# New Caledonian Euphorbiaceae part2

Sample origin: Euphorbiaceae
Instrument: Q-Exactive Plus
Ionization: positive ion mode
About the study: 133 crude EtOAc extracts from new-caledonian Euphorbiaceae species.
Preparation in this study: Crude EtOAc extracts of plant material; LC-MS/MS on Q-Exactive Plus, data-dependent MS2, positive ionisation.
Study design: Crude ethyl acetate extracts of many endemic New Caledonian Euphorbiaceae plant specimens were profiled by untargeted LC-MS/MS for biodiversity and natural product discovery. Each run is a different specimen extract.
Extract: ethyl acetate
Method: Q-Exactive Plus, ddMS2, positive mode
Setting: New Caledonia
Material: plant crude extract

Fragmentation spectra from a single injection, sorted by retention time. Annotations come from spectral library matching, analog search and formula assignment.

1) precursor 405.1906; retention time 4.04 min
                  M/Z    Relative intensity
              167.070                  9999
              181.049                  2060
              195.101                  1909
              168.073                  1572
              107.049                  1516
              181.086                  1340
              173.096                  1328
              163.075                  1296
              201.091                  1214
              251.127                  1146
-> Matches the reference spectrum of Fragransin B2. Formula C22H28O7, ion [M+H]+, structure COc1cc(C2OC(c3cc(OC)c(O)c(OC)c3)C(C)C2C)cc(OC)c1O. Class: Furanoid lignans.
Fragment ions: 107.049 C7H7O+ | 163.075 C10H11O2+ | 167.070 C9H11O3+ | 173.096 C12H13O+ | 181.049 C9H9O4+ | 181.086 C10H13O3+ | 195.101 C11H15O3+ | 201.091 C13H13O2+ | 251.127 C14H19O4+ (piece *C1OC(c2cc(OC)c(O)c(OC)c2)C(C)C1C)

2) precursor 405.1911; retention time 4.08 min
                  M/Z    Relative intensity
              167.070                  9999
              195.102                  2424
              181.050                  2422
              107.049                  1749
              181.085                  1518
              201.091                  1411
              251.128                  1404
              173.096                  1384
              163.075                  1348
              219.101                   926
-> [M+H]+, C22H28O7, COc1cc(C2OC(c3cc(OC)c(O)c(OC)c3)C(C)C2C)cc(OC)c1O, Fragransin B2 [level 2]. Belongs to Furanoid lignans.
Fragment ions: 107.049 C7H7O+ | 163.075 C10H11O2+ | 167.070 C9H11O3+ | 173.096 C12H13O+ | 181.050 C9H9O4+ | 181.085 C10H13O3+ | 195.102 C11H15O3+ | 201.091 C13H13O2+ | 219.101 C13H15O3+ (C9H14O4 lost) | 251.128 C14H19O4+ (piece *C1OC(c2cc(OC)c(O)c(OC)c2)C(C)C1C)

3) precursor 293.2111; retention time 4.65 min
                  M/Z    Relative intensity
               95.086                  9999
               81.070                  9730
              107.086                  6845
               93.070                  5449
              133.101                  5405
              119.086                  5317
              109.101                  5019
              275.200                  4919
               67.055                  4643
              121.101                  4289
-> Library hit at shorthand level: FA 18:3;O2 | C18H30O4 | [M+H-H2O]+. Class: fatty acid.
Fragment ions: 67.055 C5H7+ | 81.070 C6H9+ | 93.070 C7H9+ | 95.086 C7H11+ (C11H18O3 lost) | 107.086 C8H11+ (C10H18O3 lost) | 109.101 C8H13+ (C10H16O3 lost) | 119.086 C9H11+ (C9H18O3 lost) | 275.200 C18H27O2+ (H2O lost)

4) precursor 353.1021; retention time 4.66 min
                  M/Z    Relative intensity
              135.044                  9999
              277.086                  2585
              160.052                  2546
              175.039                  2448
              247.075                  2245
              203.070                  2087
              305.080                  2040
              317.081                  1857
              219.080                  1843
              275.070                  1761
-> C20H16O6, [M+H]+: Savinin or an isomer (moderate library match). O=C1OCC(Cc2ccc3c(c2)OCO3)C1=Cc1ccc2c(c1)OCO2. Compound class: Furanoid lignans.
Fragment ions: 135.044 C8H7O2+ | 160.052 C10H8O2+• | 175.039 C10H7O3+ (C10H10O3 lost) | 219.080 C16H11O+ (C4H6O5 lost) | 247.075 C17H11O2+ (C3H6O4 lost) | 275.070 C18H11O3+ (C2H6O3 lost) | 277.086 C18H13O3+ (C2H4O3 lost) | 305.080 C19H13O4+ (CH4O2 lost) | 317.081 C20H13O4+ (2 H2O lost)

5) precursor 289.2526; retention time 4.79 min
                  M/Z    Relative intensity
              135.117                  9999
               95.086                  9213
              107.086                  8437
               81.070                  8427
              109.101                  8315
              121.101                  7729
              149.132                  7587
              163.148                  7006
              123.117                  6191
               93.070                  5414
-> C20H34O2, seen as [M+H-H2O]+: FA 20:3. Class: fatty acid.
Fragment ions: 81.070 C6H9+ | 93.070 C7H9+ (C13H24O lost) | 95.086 C7H11+ (C13H22O lost) | 107.086 C8H11+ (C12H22O lost) | 109.101 C8H13+ (C12H20O lost) | 149.132 C11H17+ (C9H16O lost) | 163.148 C12H19+ (C8H14O lost)

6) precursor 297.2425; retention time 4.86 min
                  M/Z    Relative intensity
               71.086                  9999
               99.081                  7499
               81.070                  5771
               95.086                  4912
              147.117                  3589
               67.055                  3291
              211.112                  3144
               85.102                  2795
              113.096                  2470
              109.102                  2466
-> [M+H-H2O]+ of FA 18:1;O2, C18H34O4; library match, given at the level the spectrum supports. Compound class: fatty acid.
Fragment ions: 67.055 C5H7+ | 71.086 C5H11+ | 81.070 C6H9+ | 85.102 C6H13+ | 95.086 C7H11+ | 99.081 C6H11O+ (C12H22O2 lost) | 109.102 C8H13+ (C10H20O3 lost) | 113.096 C7H13O+ (C11H20O2 lost)

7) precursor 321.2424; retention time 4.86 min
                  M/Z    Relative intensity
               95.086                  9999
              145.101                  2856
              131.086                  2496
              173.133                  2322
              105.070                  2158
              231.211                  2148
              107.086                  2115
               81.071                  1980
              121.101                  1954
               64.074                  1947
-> Unassigned.

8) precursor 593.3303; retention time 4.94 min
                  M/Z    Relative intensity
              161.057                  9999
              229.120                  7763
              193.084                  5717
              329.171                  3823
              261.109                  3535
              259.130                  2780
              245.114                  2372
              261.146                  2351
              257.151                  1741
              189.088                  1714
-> No annotation.

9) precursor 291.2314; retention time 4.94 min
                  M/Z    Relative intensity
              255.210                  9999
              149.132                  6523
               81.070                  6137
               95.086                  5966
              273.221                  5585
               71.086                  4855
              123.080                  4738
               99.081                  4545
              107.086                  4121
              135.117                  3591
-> Formula C19H30O2, ion [M+H]+. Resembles Androsterone (CC12CCC3C(CCC4CC(O)CCC43C)C1CCC2=O) but not peak for peak; possibly an isomer. Alternative with the same formula: Dihydrotestosterone (CC12CCC3C(CCC4CC(=O)CCC43C)C1CCC2O). Compound class: Lipids and lipid-like molecules / Steroids and steroid derivatives.
Fragment ions: 81.070 C6H9+ | 95.086 C7H11+ (C12H20O2 lost) | 107.086 C8H11+ (C11H20O2 lost) | 123.080 C8H11O+ (C11H20O lost) | 149.132 C11H17+ (C8H14O2 lost) | 255.210 C19H27+ (2 H2O lost)

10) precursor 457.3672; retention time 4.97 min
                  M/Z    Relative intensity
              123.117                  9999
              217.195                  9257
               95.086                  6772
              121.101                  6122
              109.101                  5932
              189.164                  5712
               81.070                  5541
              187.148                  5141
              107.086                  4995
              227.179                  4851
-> Tentative: Ursolic acid (C30H48O3, [M+H]+), CC1CCC2(C(=O)O)CCC3(C)C(=CCC4C5(C)CCC(O)C(C)(C)C5CCC43C)C2C1C, or a close isomer. (Lipids and lipid-like molecules / Prenol lipids).
Fragment ions: 81.070 C6H9+ | 95.086 C7H11+ | 107.086 C8H11+ | 109.101 C8H13+ | 187.148 C14H19+ | 189.164 C14H21+ | 217.195 C16H25+

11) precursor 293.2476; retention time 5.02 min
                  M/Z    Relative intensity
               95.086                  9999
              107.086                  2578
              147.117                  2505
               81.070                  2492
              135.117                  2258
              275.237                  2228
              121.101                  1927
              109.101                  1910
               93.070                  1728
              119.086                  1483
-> [M+H]+ of Androstane-3,17-diol (C19H32O2); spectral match. CC12CCC3C(CCC4CC(O)CCC43C)C1CCC2O. Class: Lipids and lipid-like molecules > Steroids and steroid derivatives.
Fragment ions: 81.070 C6H9+ | 93.070 C7H9+ | 95.086 C7H11+ (C12H22O2 lost) | 107.086 C8H11+ (C11H22O2 lost) | 109.101 C8H13+ (C11H20O2 lost) | 119.086 C9H11+ (C10H22O2 lost) | 275.237 C19H31O+ (H2O lost)

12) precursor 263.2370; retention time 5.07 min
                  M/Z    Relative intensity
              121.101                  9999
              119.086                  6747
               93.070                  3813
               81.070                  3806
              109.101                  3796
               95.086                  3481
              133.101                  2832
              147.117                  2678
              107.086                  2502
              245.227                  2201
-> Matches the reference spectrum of 2,4,6-Tri-tert-butylphenol. Formula C18H30O, ion [M+H]+, structure CC(C)(C)c1cc(C(C)(C)C)c(O)c(C(C)(C)C)c1. (Benzenoids > Benzene and substituted derivatives).
Fragment ions: 81.070 C6H9+ (C12H22O lost) | 93.070 C7H9+ (C11H22O lost) | 95.086 C7H11+ (C11H20O lost) | 107.086 C8H11+ (C10H20O lost) | 109.101 C8H13+ (C10H18O lost) | 119.086 C9H11+ (C9H20O lost) | 245.227 C18H29+ (H2O lost)

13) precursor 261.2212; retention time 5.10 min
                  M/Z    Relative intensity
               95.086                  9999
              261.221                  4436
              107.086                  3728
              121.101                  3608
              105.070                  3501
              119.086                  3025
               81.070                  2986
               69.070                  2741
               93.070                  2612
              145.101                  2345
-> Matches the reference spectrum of FA 18:3: C18H30O2, ion [M+H-H2O]+. Compound class: fatty acid.
Fragment ions: 69.070 C5H9+ (C13H20O lost) | 81.070 C6H9+ (C12H20O lost) | 93.070 C7H9+ (C11H20O lost) | 95.086 C7H11+ (C11H18O lost) | 105.070 C8H9+ (C10H20O lost) | 107.086 C8H11+ (C10H18O lost) | 119.086 C9H11+ (C9H18O lost) | 145.101 C11H13+ (C7H16O lost) | 261.221 C18H29O+ (precursor)

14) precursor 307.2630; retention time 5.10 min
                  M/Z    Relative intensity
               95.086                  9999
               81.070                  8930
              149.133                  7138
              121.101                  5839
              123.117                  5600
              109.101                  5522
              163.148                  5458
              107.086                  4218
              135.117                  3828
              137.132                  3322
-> Tentative: FA 20:3 (C20H34O2, [M+H]+). The spectrum does not separate it from FA 18:3 ethyl ester. (fatty acid).
Fragment ions: 81.070 C6H9+ | 95.086 C7H11+ | 107.086 C8H11+ | 109.101 C8H13+ (C12H22O2 lost) | 137.132 C10H17+ (C10H18O2 lost) | 149.133 C11H17+ (C9H18O2 lost) | 163.148 C12H19+ (C8H16O2 lost)

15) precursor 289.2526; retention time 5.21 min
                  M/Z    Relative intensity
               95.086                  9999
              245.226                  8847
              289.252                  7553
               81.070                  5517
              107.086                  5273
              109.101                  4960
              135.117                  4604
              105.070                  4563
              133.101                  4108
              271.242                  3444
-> FA 20:3, C20H34O2, [M+H-H2O]+ (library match). Belongs to fatty acid.
Fragment ions: 81.070 C6H9+ | 95.086 C7H11+ (C13H22O lost) | 105.070 C8H9+ (C12H24O lost) | 107.086 C8H11+ (C12H22O lost) | 109.101 C8H13+ (C12H20O lost) | 245.226 C18H29+ (C2H4O lost) | 271.242 C20H31+ (H2O lost) | 289.252 C20H33O+ (precursor)

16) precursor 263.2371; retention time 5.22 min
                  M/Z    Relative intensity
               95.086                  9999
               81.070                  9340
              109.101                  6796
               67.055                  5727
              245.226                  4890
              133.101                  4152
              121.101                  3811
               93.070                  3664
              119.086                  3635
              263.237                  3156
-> Neutral formula C18H30O ([M+H]+); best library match 2,4,6-Tri-tert-butylphenol, SMILES CC(C)(C)c1cc(C(C)(C)C)c(O)c(C(C)(C)C)c1. Belongs to Benzenoids > Benzene and substituted derivatives.
Fragment ions: 67.055 C5H7+ (C13H24O lost) | 81.070 C6H9+ (C12H22O lost) | 93.070 C7H9+ (C11H22O lost) | 95.086 C7H11+ (C11H20O lost) | 109.101 C8H13+ (C10H18O lost) | 119.086 C9H11+ (C9H20O lost) | 245.226 C18H29+ (H2O lost) | 263.237 C18H31O+ (precursor)

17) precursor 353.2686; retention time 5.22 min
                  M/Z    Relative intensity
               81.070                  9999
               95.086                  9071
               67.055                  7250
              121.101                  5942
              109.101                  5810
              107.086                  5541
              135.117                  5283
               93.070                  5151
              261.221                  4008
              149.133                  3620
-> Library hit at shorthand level: MG 18:3 | C21H36O4 | [M+H]+. Double-bond position and branching are not determined. Belongs to monoacylglycerol.
Fragment ions: 67.055 C5H7+ | 81.070 C6H9+ | 93.070 C7H9+ | 95.086 C7H11+ | 107.086 C8H11+ | 109.101 C8H13+ | 149.133 C11H17+ | 261.221 C18H29O+ (C3H8O3 lost)

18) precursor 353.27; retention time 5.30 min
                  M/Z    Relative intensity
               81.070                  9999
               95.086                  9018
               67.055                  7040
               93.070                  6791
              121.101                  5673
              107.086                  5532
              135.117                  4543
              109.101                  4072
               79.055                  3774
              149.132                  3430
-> MG 18:3, C21H36O4, [M+H]+ (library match). Class: monoacylglycerol.
Fragment ions: 67.055 C5H7+ | 79.055 C6H7+ | 81.070 C6H9+ | 93.070 C7H9+ | 95.086 C7H11+ | 107.086 C8H11+ | 109.101 C8H13+ | 149.132 C11H17+

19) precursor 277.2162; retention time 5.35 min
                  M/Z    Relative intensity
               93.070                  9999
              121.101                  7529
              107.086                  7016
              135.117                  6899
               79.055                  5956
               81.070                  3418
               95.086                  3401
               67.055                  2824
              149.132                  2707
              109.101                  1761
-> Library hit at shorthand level: FA 18:3;O | C18H30O3 | [M+H-H2O]+. Compound class: fatty acid.
Fragment ions: 67.055 C5H7+ | 79.055 C6H7+ (C12H22O2 lost) | 81.070 C6H9+ (C12H20O2 lost) | 93.070 C7H9+ (C11H20O2 lost) | 95.086 C7H11+ (C11H18O2 lost) | 107.086 C8H11+ (C10H18O2 lost) | 109.101 C8H13+ (C10H16O2 lost) | 149.132 C11H17+ (C7H12O2 lost)

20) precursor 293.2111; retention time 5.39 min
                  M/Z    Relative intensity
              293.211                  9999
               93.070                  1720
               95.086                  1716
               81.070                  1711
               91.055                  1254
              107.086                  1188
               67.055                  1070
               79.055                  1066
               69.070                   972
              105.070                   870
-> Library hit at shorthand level: FA 18:3;O2 | C18H30O4 | [M+H-H2O]+. Class: fatty acid.
Fragment ions: 67.055 C5H7+ | 69.070 C5H9+ | 79.055 C6H7+ | 81.070 C6H9+ | 91.055 C7H7+ | 93.070 C7H9+ | 95.086 C7H11+ (C11H18O3 lost) | 105.070 C8H9+ (C10H20O3 lost) | 107.086 C8H11+ (C10H18O3 lost) | 293.211 C18H29O3+ (precursor)

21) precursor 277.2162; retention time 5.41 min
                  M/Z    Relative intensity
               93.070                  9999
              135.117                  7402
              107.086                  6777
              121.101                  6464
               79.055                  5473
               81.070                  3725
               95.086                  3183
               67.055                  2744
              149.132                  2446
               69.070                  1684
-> FA 18:3;O, C18H30O3, [M+H-H2O]+ (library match). Compound class: fatty acid.
Fragment ions: 67.055 C5H7+ | 69.070 C5H9+ | 79.055 C6H7+ (C12H22O2 lost) | 81.070 C6H9+ (C12H20O2 lost) | 93.070 C7H9+ (C11H20O2 lost) | 95.086 C7H11+ (C11H18O2 lost) | 107.086 C8H11+ (C10H18O2 lost) | 149.132 C11H17+ (C7H12O2 lost)

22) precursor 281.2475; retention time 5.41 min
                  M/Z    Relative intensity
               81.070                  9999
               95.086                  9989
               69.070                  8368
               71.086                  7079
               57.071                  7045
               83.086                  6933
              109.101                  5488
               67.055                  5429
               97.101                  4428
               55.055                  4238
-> C18H32O2, seen as [M+H]+: FA 18:2. Double-bond position and branching are not determined. Belongs to fatty acid.
Fragment ions: 55.055 C4H7+ | 57.071 C4H9+ | 67.055 C5H7+ | 69.070 C5H9+ | 71.086 C5H11+ | 81.070 C6H9+ | 83.086 C6H11+ (C12H22O2 lost) | 95.086 C7H11+ (C11H22O2 lost) | 97.101 C7H13+ (C11H20O2 lost) | 109.101 C8H13+ (C10H20O2 lost)

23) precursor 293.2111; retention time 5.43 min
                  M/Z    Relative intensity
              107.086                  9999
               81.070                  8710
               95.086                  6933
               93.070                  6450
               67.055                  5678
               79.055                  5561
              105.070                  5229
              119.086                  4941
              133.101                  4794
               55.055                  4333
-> C18H30O4, seen as [M+H-H2O]+: FA 18:3;O2. Belongs to fatty acid.
Fragment ions: 55.055 C4H7+ | 67.055 C5H7+ | 79.055 C6H7+ | 81.070 C6H9+ | 93.070 C7H9+ | 95.086 C7H11+ (C11H18O3 lost) | 105.070 C8H9+ (C10H20O3 lost) | 107.086 C8H11+ (C10H18O3 lost) | 119.086 C9H11+ (C9H18O3 lost)

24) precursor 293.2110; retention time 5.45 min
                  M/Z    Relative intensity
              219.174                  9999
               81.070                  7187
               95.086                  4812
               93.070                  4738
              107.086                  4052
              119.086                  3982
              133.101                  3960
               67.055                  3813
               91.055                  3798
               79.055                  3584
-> Level 4: C18H29O3+.
Fragment ions: 67.055 C5H7+ | 79.055 C6H7+ | 81.070 C6H9+ | 91.055 C7H7+ | 93.070 C7H9+ | 95.086 C7H11+ (C11H18O3 lost) | 107.086 C8H11+ (C10H18O3 lost) | 119.086 C9H11+ (C9H18O3 lost) | 219.174 C15H23O+ (C3H6O2 lost)

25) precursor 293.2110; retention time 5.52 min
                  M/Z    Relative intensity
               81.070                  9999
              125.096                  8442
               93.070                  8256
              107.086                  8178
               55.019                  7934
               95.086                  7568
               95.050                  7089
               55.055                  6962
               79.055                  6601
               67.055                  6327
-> Lipid FA 18:3;O2 (C18H30O4, [M+H-H2O]+), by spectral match. Compound class: fatty acid.
Fragment ions: 55.019 C3H3O+ | 55.055 C4H7+ | 67.055 C5H7+ | 79.055 C6H7+ | 81.070 C6H9+ | 93.070 C7H9+ | 95.050 C6H7O+ (C12H22O2 lost) | 95.086 C7H11+ (C11H18O3 lost) | 107.086 C8H11+ (C10H18O3 lost) | 125.096 C8H13O+ (C10H16O2 lost)

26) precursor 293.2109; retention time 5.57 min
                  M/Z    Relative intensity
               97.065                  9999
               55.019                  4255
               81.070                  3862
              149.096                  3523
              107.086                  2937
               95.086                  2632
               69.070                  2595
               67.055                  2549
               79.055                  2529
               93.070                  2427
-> [M+H-H2O]+ of FA 18:3;O2, C18H30O4; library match, given at the level the spectrum supports. The places of the oxygens and of any double bond are not determined. Class: fatty acid.
Fragment ions: 55.019 C3H3O+ | 67.055 C5H7+ | 69.070 C5H9+ | 79.055 C6H7+ | 81.070 C6H9+ | 93.070 C7H9+ | 95.086 C7H11+ (C11H18O3 lost) | 97.065 C6H9O+ (C12H20O2 lost) | 107.086 C8H11+ (C10H18O3 lost) | 149.096 C10H13O+ (C8H16O2 lost)

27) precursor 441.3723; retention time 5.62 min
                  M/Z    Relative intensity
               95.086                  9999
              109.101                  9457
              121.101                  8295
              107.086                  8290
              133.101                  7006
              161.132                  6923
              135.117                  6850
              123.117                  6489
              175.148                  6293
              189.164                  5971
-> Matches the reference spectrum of 22-Hydoxy-2-hopen-1-one. Formula C30H48O2, ion [M+H]+, structure CC(C)(O)C1CCC2(C)C1CCC1(C)C2CCC2C3(C)C(=O)C=CC(C)(C)C3CCC21C. The isomer Soyaspongenol C (CC1(C)C=CC2(C)CCC3(C)C(=CCC4C5(C)CCC(O)C(C)(CO)C5CCC43C)C2C1) fits about as well.
Fragment ions: 95.086 C7H11+ | 107.086 C8H11+ | 109.101 C8H13+ | 161.132 C12H17+ | 175.148 C13H19+ | 189.164 C14H21+

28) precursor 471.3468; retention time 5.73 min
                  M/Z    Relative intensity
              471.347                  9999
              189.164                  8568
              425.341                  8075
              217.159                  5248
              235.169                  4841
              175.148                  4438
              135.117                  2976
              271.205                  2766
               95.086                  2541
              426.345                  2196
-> Tentative: enoxolone (C30H46O4, [M+H]+), CC1(C(=O)O)CCC2(C)CCC3(C)C(=CC(=O)C4C5(C)CCC(O)C(C)(C)C5CCC43C)C2C1, or a close isomer. Could also be CC1(C(=O)O)CCC2(C)CCC3(C)C(=C2C1)CC(=O)C1C2(C)CCC(O)C(C)(C)C2CCC13C. Compound class: Lipids and lipid-like molecules > Prenol lipids.
Fragment ions: 95.086 C7H11+ | 175.148 C13H19+ | 189.164 C14H21+ | 217.159 C15H21O+ | 235.169 C15H23O2+ | 271.205 C19H27O+ | 425.341 C29H45O2+ (CH2O2 lost) | 471.347 C30H47O4+ (precursor)

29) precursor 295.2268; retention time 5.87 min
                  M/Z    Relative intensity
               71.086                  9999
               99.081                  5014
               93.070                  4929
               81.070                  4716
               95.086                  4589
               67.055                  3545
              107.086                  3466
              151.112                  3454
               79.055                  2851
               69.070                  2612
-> Lipid FA 18:3;O (C18H30O3, [M+H]+), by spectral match. Belongs to fatty acid.
Fragment ions: 67.055 C5H7+ | 69.070 C5H9+ | 71.086 C5H11+ | 79.055 C6H7+ | 81.070 C6H9+ | 93.070 C7H9+ | 95.086 C7H11+ | 99.081 C6H11O+ (C12H20O2 lost) | 107.086 C8H11+ (C10H20O3 lost) | 151.112 C10H15O+ (C8H16O2 lost)

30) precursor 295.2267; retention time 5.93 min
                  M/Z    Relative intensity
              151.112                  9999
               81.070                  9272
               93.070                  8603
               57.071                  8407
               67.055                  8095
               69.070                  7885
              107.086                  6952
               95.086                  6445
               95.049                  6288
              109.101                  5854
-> C18H30O3, seen as [M+H]+: FA 18:3;O. (fatty acid).
Fragment ions: 57.071 C4H9+ | 67.055 C5H7+ | 69.070 C5H9+ | 81.070 C6H9+ | 93.070 C7H9+ | 95.049 C6H7O+ | 95.086 C7H11+ | 107.086 C8H11+ (C10H20O3 lost) | 109.101 C8H13+ (C10H18O3 lost) | 151.112 C10H15O+ (C8H16O2 lost)

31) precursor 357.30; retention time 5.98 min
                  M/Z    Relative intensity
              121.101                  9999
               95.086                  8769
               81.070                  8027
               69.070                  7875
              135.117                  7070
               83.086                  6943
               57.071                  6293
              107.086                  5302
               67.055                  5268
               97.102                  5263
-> [M+H]+ of MG 18:1, C21H40O4; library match, given at the level the spectrum supports. Belongs to monoacylglycerol.
Fragment ions: 57.071 C4H9+ | 67.055 C5H7+ | 69.070 C5H9+ | 81.070 C6H9+ | 83.086 C6H11+ | 95.086 C7H11+ | 97.102 C7H13+ | 107.086 C8H11+

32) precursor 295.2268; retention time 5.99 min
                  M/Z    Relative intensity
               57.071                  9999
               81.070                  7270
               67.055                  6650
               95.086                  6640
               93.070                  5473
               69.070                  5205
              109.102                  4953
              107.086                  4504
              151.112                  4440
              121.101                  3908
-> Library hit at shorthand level: FA 18:3;O | C18H30O3 | [M+H]+. Only the carbons, unsaturation and extra oxygens of the chain are known. Class: fatty acid.
Fragment ions: 57.071 C4H9+ | 67.055 C5H7+ | 69.070 C5H9+ | 81.070 C6H9+ | 93.070 C7H9+ | 95.086 C7H11+ | 107.086 C8H11+ (C10H20O3 lost) | 109.102 C8H13+ (C10H18O3 lost) | 151.112 C10H15O+ (C8H16O2 lost)

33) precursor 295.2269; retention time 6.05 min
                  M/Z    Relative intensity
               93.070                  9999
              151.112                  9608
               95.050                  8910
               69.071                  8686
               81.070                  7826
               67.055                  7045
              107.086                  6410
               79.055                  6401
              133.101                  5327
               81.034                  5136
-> FA 18:3;O, C18H30O3, [M+H]+ (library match). Compound class: fatty acid.
Fragment ions: 67.055 C5H7+ | 69.071 C5H9+ | 79.055 C6H7+ | 81.034 C5H5O+ | 81.070 C6H9+ | 93.070 C7H9+ | 95.050 C6H7O+ | 107.086 C8H11+ (C10H20O3 lost) | 151.112 C10H15O+ (C8H16O2 lost)

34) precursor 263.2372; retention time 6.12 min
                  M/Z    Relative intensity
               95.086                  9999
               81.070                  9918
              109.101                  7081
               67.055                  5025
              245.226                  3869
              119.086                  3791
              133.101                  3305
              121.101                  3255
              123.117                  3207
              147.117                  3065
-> C18H32O2, seen as [M+H-H2O]+: FA 18:2. Belongs to fatty acid.
Fragment ions: 67.055 C5H7+ (C13H24O lost) | 81.070 C6H9+ (C12H22O lost) | 95.086 C7H11+ (C11H20O lost) | 109.101 C8H13+ (C10H18O lost) | 119.086 C9H11+ (C9H20O lost)

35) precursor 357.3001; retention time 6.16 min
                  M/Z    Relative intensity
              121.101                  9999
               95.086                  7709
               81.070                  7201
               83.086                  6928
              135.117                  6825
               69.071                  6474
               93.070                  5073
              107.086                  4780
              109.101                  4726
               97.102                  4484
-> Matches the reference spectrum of MG 18:1: C21H40O4, ion [M+H]+. (monoacylglycerol).
Fragment ions: 69.071 C5H9+ | 81.070 C6H9+ | 83.086 C6H11+ | 93.070 C7H9+ | 95.086 C7H11+ | 97.102 C7H13+ | 107.086 C8H11+ | 109.101 C8H13+

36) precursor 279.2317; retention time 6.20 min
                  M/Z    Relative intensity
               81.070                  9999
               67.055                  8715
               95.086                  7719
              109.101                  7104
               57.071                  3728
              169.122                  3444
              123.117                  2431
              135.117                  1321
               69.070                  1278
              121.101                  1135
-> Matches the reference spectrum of FA 18:2;O: C18H32O3, ion [M+H-H2O]+. Belongs to fatty acid.
Fragment ions: 57.071 C4H9+ | 67.055 C5H7+ | 69.070 C5H9+ | 81.070 C6H9+ (C12H22O2 lost) | 95.086 C7H11+ (C11H20O2 lost) | 109.101 C8H13+ (C10H18O2 lost)

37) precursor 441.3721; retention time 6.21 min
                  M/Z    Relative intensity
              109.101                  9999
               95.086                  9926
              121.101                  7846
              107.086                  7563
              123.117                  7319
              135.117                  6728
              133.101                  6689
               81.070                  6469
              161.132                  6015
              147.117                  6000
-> Neutral formula C30H52O4 ([M+H-2H2O]+); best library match Protopanaxatriol, SMILES CC(C)=CCCC(C)(O)C1CCC2(C)C1C(O)CC1C3(C)CCC(O)C(C)(C)C3C(O)CC12C. Belongs to Lipids and lipid-like molecules > Prenol lipids.
Fragment ions: 81.070 C6H9+ | 95.086 C7H11+ | 107.086 C8H11+ | 109.101 C8H13+ | 161.132 C12H17+

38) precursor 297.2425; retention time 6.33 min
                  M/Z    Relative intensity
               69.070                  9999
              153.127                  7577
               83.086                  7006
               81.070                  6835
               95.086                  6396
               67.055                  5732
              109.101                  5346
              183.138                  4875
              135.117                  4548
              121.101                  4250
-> [M+H]+ of C18H32O3. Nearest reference: FA 18:2;O; the fit is partial. (fatty acid).
Fragment ions: 67.055 C5H7+ | 69.070 C5H9+ | 81.070 C6H9+ | 83.086 C6H11+ | 95.086 C7H11+ | 109.101 C8H13+ (C10H20O3 lost) | 153.127 C10H17O+ (C8H16O2 lost)
